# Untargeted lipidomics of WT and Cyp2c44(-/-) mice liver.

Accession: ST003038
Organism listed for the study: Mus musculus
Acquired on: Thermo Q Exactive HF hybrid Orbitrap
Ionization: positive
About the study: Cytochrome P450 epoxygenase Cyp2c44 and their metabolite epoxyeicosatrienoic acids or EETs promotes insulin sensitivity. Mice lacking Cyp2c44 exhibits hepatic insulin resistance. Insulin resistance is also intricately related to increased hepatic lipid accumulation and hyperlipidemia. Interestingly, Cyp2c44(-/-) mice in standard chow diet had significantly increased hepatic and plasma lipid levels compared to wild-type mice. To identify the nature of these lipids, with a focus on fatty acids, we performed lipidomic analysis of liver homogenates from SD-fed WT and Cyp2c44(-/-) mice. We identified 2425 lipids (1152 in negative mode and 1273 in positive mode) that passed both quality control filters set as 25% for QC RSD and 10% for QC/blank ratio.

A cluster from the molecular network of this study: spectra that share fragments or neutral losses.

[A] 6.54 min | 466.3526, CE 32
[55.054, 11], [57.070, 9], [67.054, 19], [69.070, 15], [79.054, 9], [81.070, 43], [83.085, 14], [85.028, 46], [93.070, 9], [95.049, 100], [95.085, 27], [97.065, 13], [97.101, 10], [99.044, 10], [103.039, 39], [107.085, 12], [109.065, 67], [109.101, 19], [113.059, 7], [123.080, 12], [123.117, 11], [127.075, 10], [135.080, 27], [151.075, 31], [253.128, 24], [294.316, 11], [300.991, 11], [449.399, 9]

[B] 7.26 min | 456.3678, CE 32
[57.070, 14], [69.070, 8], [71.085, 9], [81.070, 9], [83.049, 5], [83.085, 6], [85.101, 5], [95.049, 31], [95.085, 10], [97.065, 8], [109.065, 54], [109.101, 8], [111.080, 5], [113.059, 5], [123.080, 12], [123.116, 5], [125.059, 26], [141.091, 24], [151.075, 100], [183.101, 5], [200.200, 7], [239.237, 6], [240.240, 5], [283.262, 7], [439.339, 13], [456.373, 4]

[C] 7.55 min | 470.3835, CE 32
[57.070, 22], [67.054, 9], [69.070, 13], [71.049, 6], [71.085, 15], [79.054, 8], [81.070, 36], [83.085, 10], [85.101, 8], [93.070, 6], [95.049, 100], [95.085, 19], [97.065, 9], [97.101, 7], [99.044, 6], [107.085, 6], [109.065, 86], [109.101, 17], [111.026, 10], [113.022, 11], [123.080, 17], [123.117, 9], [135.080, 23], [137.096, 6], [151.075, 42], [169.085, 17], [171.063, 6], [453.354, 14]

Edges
C vs A: delta m/z 4.031, +H4
C vs B: delta m/z 14.016, +CH2

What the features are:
A: [M+H]+ of CAR 20:3;O, C27H47NO5 (rule-based lipid annotation).
C: Fragment formulas: 151.075 C9H11O2+, 109.065 C7H9O+, 95.049 C6H7O+. Ion formula probably C27H52NO5+. Confidence 0.53.
B: Ion formula probably C26H50NO5+. Confidence 0.50.
